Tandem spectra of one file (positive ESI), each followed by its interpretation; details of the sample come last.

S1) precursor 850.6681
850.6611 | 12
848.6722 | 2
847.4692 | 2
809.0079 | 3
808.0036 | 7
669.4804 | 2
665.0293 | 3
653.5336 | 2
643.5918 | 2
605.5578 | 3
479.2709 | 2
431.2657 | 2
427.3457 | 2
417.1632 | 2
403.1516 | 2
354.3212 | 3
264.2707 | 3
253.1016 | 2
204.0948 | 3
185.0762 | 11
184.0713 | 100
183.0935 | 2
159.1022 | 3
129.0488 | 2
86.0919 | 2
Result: ether phosphatidylcholine; PC O-42:5; C50H92NO7P; [M+H]+. Only the total of carbons and double bonds is known. It comes off at 491 s.

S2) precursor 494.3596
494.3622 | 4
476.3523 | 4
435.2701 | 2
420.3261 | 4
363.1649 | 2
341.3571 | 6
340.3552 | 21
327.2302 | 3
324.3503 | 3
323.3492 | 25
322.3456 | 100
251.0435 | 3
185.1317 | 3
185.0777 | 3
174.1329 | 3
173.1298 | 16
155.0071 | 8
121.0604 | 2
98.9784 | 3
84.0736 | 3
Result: Lipid LPE O-20:1 (C25H52NO6P, [M+H]+); chains and positions are not fixed. It comes off at 499 s.
Peak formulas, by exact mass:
  322.3456 C22H44N+ (C3H9O6P lost)
  340.3552 C22H46NO+ (C3H7O5P lost)
  494.3622 C25H53NO6P+ precursor

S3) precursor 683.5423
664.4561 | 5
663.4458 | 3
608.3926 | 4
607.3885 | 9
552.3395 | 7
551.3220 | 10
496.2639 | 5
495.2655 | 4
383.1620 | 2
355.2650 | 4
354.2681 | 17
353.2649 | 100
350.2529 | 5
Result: The ion is C38H76NaO8+. It comes off at 502 s.
Peak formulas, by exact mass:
  355.2650 C24H35O2+

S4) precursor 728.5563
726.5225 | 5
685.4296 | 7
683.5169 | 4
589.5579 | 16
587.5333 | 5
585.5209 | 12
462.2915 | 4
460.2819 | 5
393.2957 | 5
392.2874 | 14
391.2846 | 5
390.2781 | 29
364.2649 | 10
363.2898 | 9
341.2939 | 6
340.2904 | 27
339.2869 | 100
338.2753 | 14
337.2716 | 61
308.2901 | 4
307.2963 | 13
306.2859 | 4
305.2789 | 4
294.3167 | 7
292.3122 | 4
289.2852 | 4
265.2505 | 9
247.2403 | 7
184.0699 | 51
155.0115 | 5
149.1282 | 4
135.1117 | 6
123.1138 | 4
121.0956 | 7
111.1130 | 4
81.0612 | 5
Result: The ion is C41H79NO7P+. Class: Glycerophospholipids. It comes off at 504 s.
Peak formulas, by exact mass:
  247.2403 C18H31+
  265.2505 C18H33O+
  294.3167 C20H40N+
  307.2963 C21H39O+
  337.2716 C21H37O3+
  339.2869 C21H39O3+
  363.2898 C23H39O3+
  364.2649 C25H34NO+
  391.2846 C24H39O4+
  393.2957 C24H41O4+
  460.2819 C23H43NO6P+
  585.5209 C39H69O3+ (C2H10NO4P lost)
  589.5579 C39H73O3+ (C2H6NO4P lost)

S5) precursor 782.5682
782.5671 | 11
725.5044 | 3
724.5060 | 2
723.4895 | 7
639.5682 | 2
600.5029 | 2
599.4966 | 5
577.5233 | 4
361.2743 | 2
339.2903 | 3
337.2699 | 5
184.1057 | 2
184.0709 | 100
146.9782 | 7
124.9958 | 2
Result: The ion is C42H82NNaO8P+. Class: Glycerophospholipids. It comes off at 506 s.
Peak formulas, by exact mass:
  723.4895 C39H73NaO8P+ (C3H9N lost)
  782.5671 C42H82NNaO8P+ precursor

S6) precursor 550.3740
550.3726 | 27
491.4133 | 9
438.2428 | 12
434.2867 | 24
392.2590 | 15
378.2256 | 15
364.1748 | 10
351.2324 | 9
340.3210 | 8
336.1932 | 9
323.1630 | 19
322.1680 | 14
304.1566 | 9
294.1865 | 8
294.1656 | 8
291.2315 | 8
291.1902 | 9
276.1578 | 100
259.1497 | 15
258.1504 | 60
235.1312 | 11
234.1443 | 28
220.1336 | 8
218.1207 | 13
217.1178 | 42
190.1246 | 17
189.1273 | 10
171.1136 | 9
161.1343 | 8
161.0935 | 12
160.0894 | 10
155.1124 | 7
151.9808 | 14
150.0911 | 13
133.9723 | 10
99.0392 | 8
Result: Not annotated. It comes off at 528 s.

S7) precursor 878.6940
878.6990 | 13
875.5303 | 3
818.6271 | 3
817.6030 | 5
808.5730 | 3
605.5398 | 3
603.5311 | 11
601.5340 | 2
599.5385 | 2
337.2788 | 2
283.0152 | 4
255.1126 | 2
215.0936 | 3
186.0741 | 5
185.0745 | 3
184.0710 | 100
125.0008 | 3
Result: Level 3: PC O-44:5 | C52H96NO7P | [M+H]+. It comes off at 531 s.
Peak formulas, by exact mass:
  603.5311 C39H71O4+
  878.6990 C52H97NO7P+ precursor

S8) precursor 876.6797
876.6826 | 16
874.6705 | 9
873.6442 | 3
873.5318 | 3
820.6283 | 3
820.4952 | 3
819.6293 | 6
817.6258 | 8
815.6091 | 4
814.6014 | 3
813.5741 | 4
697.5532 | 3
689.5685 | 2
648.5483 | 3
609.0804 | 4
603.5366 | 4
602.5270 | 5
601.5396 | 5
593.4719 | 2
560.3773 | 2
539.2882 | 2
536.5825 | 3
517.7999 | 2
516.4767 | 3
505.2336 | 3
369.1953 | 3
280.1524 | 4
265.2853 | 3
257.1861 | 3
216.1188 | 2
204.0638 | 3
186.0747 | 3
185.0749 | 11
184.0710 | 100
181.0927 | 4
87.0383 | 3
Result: [M+H]+ of PC O-44:6, C52H94NO7P (rule-based lipid annotation). Sum composition; the individual chains are not resolved. It comes off at 577 s.
Peak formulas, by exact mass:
  602.5270 C35H73NO4P+
  603.5366 C39H71O4+
  819.6293 C49H88O7P+ (C3H7N lost)
  876.6826 C52H95NO7P+ precursor

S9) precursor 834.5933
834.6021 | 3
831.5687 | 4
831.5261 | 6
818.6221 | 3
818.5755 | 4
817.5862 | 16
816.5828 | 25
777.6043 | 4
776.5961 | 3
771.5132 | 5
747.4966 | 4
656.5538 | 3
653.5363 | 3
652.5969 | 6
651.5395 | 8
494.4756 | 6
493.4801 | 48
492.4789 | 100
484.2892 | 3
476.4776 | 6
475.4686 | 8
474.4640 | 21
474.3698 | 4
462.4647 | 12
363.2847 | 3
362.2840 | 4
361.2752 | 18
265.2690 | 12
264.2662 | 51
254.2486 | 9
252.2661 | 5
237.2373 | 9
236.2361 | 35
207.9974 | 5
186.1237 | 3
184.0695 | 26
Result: C44H84NO13+; most likely C44H83NO13 as [M+H]+. No structure assigned. Class: Sphingolipids. It comes off at 579 s.
Peak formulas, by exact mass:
  236.2361 C16H30N+
  252.2661 C17H34N+
  254.2486 C16H32NO+
  264.2662 C18H34N+
  462.4647 C31H60NO+
  474.4640 C32H60NO+
  476.4776 C32H62NO+
  492.4789 C32H62NO2+
  651.5395 C36H75O9+ (C8H9NO4 lost)
  816.5828 C44H82NO12+ (H2O lost)

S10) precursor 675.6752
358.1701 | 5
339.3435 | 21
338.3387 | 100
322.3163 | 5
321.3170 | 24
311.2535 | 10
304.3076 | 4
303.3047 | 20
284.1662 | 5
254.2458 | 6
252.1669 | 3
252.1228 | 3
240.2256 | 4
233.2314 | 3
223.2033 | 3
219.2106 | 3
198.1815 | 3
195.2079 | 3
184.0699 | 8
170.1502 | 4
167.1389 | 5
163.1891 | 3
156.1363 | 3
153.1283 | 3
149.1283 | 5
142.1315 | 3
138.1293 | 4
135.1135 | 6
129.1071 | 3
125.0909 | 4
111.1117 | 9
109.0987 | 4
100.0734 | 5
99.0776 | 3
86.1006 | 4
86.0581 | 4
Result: The ion is C44H87N2O2+. Class: Fatty Acyls. It comes off at 591 s.
Peak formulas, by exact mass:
  135.1135 C5H15N2O2+
  149.1283 C6H17N2O2+
  254.2458 C16H32NO+
  303.3047 C22H39+
  321.3170 C22H41O+
  338.3387 C22H44NO+

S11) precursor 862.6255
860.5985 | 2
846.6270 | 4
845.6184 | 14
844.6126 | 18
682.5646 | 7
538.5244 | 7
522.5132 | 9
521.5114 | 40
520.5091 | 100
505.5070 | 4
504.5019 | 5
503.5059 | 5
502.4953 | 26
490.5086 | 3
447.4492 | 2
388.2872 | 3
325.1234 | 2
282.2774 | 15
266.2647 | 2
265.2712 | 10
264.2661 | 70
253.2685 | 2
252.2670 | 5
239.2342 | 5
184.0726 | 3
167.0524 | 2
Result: Lipid Hex2Cer 18:1;O2/16:0 (C46H87NO13, [M+H]+), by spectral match. Class: dihexosylceramide. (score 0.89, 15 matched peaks). It comes off at 632 s.
Peak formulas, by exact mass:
  252.2670 C17H34N+
  264.2661 C18H34N+
  282.2774 C18H36NO+
  502.4953 C34H64NO+
  520.5091 C34H66NO2+
  682.5646 C40H76NO7+ (C6H12O6 lost)
  844.6126 C46H86NO12+ (H2O lost)

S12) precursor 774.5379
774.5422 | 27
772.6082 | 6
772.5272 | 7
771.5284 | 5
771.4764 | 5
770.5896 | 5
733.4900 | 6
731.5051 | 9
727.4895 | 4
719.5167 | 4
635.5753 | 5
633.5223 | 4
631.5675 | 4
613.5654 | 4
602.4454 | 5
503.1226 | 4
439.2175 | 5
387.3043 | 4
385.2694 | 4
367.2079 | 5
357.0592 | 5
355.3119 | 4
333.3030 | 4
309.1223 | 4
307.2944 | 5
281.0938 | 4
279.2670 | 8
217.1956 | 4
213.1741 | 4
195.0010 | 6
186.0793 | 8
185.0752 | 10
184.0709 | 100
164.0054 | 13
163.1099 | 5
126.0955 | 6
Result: Tentative composition C45H77NO7P+. Class: Glycerophospholipids. It comes off at 649 s.
Peak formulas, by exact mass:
  163.1099 C11H15O+
  279.2670 C19H35O+
  309.1223 C16H22O4P+
  635.5753 C44H75O2+ (CH2NO5P lost)
  731.5051 C43H72O7P+ (C2H5N lost)
  774.5422 C45H77NO7P+ precursor

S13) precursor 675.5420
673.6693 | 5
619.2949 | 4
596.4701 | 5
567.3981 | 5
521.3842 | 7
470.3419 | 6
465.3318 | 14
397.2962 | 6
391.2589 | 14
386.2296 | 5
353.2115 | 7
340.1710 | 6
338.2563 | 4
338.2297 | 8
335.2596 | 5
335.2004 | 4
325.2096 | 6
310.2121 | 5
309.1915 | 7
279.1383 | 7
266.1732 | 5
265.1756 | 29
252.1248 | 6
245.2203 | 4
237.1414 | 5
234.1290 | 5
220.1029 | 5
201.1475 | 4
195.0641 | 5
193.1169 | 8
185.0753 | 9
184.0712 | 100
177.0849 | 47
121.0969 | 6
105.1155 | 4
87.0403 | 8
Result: Lipid: SM 32:1;O2 (C37H75N2O6P, [M+H]+). Only the total of carbons and double bonds is known. It comes off at 652 s.
Peak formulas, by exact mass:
  121.0969 C4H13N2O2+
  201.1475 C11H21O3+
  234.1290 C17H16N+
  245.2203 C13H29N2O2+
  266.1732 C15H24NO3+
  309.1915 C13H30N2O4P+
  310.2121 C14H33NO4P+
  391.2589 C20H40O5P+
  465.3318 C24H50O6P+

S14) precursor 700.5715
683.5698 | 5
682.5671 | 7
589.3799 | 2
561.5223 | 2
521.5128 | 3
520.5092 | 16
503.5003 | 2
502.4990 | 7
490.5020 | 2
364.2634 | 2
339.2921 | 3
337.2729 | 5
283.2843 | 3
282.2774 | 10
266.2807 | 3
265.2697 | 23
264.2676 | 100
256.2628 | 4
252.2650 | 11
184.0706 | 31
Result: hexosylceramide; HexCer 18:1;O2/16:0; C40H77NO8; [M+H]+. It comes off at 654 s.
Peak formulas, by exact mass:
  256.2628 C16H34NO+
  264.2676 C18H34N+
  282.2774 C18H36NO+
  337.2729 C21H37O3+
  502.4990 C34H64NO+ (C6H14O7 lost)
  520.5092 C34H66NO2+ (C6H12O6 lost)

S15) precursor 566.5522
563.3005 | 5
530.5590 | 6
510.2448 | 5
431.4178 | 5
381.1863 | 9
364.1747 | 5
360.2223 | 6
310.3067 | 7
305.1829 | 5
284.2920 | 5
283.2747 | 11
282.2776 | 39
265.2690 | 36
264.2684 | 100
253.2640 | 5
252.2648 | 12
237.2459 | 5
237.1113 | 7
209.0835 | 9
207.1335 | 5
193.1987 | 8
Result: Fragments are those of a ceramide. Mass fits Cer 18:1;O2/18:0, C36H71NO3, as [M+H]+. Double-bond positions are not determined. It comes off at 657 s.
Peak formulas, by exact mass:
  264.2684 C18H34N+
  282.2776 C18H36NO+
  284.2920 C18H38NO+

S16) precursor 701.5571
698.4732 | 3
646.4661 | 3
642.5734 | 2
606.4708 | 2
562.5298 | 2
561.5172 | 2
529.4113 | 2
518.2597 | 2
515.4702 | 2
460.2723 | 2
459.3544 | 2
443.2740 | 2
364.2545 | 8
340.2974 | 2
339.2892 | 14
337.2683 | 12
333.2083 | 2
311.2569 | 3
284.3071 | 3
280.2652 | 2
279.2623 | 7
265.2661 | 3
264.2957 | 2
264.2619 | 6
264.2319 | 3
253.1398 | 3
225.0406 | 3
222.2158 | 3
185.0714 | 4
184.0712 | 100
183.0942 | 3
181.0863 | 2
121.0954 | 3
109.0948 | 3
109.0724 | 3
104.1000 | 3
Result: SM 34:2;O2, C39H77N2O6P, [M+H]+; sphingomyelin by its class-specific fragments. Sum composition; the individual chains are not resolved. It comes off at 669 s.

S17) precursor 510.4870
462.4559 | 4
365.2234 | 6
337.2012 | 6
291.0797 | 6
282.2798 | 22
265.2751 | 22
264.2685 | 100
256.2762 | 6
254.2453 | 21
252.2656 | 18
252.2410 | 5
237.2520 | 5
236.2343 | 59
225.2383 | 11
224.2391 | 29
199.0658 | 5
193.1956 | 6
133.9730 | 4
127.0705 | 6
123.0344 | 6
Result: Level 3: Cer 32:1;O2 | C32H63NO3 | [M+H]+. It comes off at 680 s.
Peak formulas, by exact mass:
  193.1956 C14H25+
  252.2656 C17H34N+
  254.2453 C16H32NO+
  264.2685 C18H34N+
  282.2798 C18H36NO+

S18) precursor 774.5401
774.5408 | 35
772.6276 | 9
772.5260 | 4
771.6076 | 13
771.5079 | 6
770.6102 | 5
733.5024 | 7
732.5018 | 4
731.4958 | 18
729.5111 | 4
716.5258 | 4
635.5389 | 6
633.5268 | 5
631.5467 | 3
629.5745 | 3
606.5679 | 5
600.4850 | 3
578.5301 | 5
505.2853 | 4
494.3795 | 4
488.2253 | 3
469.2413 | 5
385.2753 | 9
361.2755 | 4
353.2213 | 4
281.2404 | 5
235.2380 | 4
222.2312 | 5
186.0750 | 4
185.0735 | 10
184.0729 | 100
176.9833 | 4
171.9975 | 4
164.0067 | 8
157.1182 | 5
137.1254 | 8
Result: Tentative composition C45H77NO7P+. Class: Glycerophospholipids. It comes off at 688 s.
Peak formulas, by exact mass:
  633.5268 C43H69O3+ (C2H8NO4P lost)
  635.5389 C43H71O3+ (C2H6NO4P lost)
  731.4958 C43H72O7P+ (C2H5N lost)
  774.5408 C45H77NO7P+ precursor

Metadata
Organism: Homo sapiens
Mass spectrometer: maXis
Clinical group: cystic fibrosis
Method: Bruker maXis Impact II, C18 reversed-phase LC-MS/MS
Material: sputum
Extract: ethyl acetate and methanol
Data set: Longitudinal CF Sputum Samples
